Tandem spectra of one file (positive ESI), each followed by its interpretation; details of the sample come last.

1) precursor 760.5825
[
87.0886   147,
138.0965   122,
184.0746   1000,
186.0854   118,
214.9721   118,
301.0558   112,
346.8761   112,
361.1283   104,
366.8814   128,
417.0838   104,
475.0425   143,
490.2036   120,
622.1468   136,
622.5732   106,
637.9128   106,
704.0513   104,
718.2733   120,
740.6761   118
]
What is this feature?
phosphatidylcholine; PC 34:1; C42H82NO8P; [M+H]+. Eluted at 401 s.
Peaks: 184.0746 C12H10NO+; 214.9721 C7H4O6P+; 622.5732 C39H76NO4+

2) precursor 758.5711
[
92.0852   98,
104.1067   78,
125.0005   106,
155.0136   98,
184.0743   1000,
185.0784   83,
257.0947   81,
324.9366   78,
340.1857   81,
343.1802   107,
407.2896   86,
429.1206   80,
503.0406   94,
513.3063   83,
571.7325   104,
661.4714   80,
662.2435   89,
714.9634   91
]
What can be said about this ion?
phosphatidylcholine; PC 34:2; C42H80NO8P; [M+H]+. Eluted at 428 s.
Peaks: 104.1067 C5H14NO+; 125.0005 C2H6O4P+; 340.1857 C14H31NO6P+; 407.2896 C21H44O5P+

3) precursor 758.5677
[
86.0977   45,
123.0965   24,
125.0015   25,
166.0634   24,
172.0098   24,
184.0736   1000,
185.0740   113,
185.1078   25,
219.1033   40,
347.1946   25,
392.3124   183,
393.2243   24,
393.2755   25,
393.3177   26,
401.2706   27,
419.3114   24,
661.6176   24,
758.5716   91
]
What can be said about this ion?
Fragments are those of a phosphatidylcholine. Mass fits PC 34:2, C42H80NO8P, as [M+H]+. Eluted at 481 s.
Peaks: 184.0736 C5H15NO4P+; 758.5716 C42H81NO8P+ (precursor)

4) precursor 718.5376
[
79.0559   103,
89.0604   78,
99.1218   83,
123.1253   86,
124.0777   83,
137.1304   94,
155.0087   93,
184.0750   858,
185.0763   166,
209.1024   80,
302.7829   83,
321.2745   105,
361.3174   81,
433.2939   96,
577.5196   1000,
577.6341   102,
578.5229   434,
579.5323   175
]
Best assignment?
Composition C39H77NO8P+; not identified further. Likely class: Glycerophospholipids. Estimated probability 1.00. Eluted at 567 s.
Peaks: 184.0750 C12H10NO+; 577.5196 C37H69O4+; 579.5323 C37H71O4+

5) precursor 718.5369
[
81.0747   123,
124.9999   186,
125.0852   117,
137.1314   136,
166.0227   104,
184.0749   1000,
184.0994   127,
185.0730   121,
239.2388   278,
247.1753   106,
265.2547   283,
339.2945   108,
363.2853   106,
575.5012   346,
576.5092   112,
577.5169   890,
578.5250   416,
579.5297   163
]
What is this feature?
Composition C39H77NO8P+; not identified further. Likely class: Glycerophospholipids. Estimated probability 0.98. Eluted at 598 s.
Peaks: 124.9999 C2H6O4P+; 137.1314 C10H17+; 184.0749 C12H10NO+; 575.5012 C37H67O4+; 576.5092 C33H71NO4P+; 577.5169 C37H69O4+; 578.5250 C33H73NO4P+

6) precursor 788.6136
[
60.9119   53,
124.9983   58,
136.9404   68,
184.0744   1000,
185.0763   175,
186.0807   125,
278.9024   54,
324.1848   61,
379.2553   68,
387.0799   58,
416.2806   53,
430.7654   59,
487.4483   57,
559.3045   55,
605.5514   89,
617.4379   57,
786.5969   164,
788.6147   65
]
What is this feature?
[M+H]+ of PC 36:1, C44H86NO8P (rule-based lipid annotation). Eluted at 661 s.
Peaks: 416.2806 C25H38NO4+; 487.4483 C33H59O2+; 605.5514 C39H73O4+; 788.6147 C44H87NO8P+ (precursor)

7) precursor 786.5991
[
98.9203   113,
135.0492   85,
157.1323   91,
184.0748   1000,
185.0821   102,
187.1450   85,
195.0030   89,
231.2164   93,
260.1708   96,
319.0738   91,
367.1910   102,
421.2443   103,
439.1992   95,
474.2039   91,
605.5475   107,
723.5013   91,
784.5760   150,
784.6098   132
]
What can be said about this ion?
Lipid: PC 36:2 (C44H84NO8P, [M+H]+). Eluted at 694 s.
Peaks: 184.0748 C12H10NO+; 367.1910 C23H27O4+; 605.5475 C39H73O4+

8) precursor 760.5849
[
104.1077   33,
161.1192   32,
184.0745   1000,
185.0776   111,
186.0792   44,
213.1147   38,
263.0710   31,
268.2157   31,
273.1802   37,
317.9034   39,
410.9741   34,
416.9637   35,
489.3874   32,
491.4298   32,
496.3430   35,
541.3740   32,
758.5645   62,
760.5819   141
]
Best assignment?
PC 34:1, C42H82NO8P, [M+H]+; phosphatidylcholine by its class-specific fragments. Sum composition; the individual chains are not resolved. Eluted at 696 s.
Peaks: 184.0745 C12H10NO+; 760.5819 C42H83NO8P+ (precursor)

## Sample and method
Organism: Pseudomonas aeruginosa
MS platform: maXis
Study design: Pseudomonas aeruginosa strains were grown as cultures with or without bicarbonate, and the agar medium was sampled at positions through its depth and width (3D sectioning) for metabolomics. The design compares several strains (PAO1, PA14, and two cystic fibrosis isolates) with and without bicarbonate, along with medium controls.
Run details: strain: PAO1; treatment: no bicarbonate (control)
Study: Bicarbonate and Pseudomonas 3D
Tags: 3D Microbial culture
Repository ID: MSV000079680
